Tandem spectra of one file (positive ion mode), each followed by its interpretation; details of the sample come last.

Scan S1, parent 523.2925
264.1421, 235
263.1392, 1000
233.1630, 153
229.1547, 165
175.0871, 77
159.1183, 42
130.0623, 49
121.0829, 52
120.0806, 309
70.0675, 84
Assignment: Likely formula C29H38N4O5 ([M+H]+, ion C29H39N4O5+). Eluted at 4.0 min.
Peak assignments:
- 175.0871 C10H11N2O+
- 229.1547 C11H21N2O3+
- 263.1392 C14H19N2O3+
Structure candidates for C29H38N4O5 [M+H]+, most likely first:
- CCC(C)C(NC(=O)C(N)Cc1ccccc1)C(=O)N1CCCC1C(=O)NC(Cc1ccccc1)C(=O)O (in silico) (10%)
- CC(C)CC(NC(=O)C(N)Cc1ccccc1)C(=O)N1CCCC1C(=O)NC(Cc1ccccc1)C(=O)O (in silico) (9%)
- something else (81%)

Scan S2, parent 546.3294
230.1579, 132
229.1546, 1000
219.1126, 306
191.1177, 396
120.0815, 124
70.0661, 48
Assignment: Likely formula C28H43N5O6 ([M+H]+, ion C28H44N5O6+). Eluted at 3.7 min.
Peak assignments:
- 70.0661 C4H8N+
- 191.1177 C11H15N2O+
- 219.1126 C12H15N2O2+
- 229.1546 C11H21N2O3+

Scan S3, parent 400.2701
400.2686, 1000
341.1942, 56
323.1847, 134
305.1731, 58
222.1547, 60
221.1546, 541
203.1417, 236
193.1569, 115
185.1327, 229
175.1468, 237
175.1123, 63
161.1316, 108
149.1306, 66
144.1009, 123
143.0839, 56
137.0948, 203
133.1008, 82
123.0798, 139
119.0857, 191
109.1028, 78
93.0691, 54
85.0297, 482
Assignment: Level 3: CAR 14:2;O2 | C21H37NO6 | [M+H]+. Eluted at 4.5 min.
Peak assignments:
- 93.0691 C7H9+
- 119.0857 C9H11+
- 123.0798 C8H11O+
- 133.1008 C10H13+
- 161.1316 C12H17+
- 175.1123 C12H15O+
- 185.1327 C14H17+
- 221.1546 C14H21O2+ (C7H17NO4 lost)
- 323.1847 C18H27O5+ (C3H11NO lost)
- 400.2686 precursor

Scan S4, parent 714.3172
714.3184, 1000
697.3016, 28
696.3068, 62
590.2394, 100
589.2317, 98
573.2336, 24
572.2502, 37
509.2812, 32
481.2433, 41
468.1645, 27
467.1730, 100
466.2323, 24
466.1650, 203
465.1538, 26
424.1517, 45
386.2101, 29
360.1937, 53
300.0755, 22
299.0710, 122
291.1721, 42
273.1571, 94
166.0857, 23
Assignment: Formula C34H53NO11P2 ([M+H]+), rings plus double bonds: 10. No structure assigned. Eluted at 4.4 min.
Peak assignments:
- 166.0857 C9H12NO2+
- 291.1721 C14H28O4P+
- 299.0710 C20H11O3+
- 360.1937 C17H31NO5P+
- 466.1650 C23H32O6P2+•
- 466.2323 C17H42NO9P2+
- 467.1730 C23H33O6P2+
- 589.2317 C27H43O10P2+ (C7H11NO lost)
- 590.2394 C27H44O10P2+•
- 696.3068 C34H52NO10P2+ (H2O lost)
- 714.3184 precursor

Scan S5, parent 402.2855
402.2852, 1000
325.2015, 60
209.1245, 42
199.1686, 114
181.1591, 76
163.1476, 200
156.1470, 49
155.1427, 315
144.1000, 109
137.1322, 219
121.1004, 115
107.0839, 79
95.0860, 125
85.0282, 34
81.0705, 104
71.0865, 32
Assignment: Ion formula C21H40NO6+; adduct and structure open. Eluted at 4.6 min.
Peak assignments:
- 71.0865 C5H11+
- 81.0705 C6H9+
- 85.0282 C4H5O2+
- 95.0860 C7H11+
- 121.1004 C9H13+
- 137.1322 C10H17+
- 155.1427 C10H19O+
- 163.1476 C12H19+
- 181.1591 C12H21O+
- 199.1686 C12H23O2+
- 325.2015 C18H29O5+ (C3H11NO lost)
- 402.2852 precursor

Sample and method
Organism: Mus musculus
MS platform: impact
Preparation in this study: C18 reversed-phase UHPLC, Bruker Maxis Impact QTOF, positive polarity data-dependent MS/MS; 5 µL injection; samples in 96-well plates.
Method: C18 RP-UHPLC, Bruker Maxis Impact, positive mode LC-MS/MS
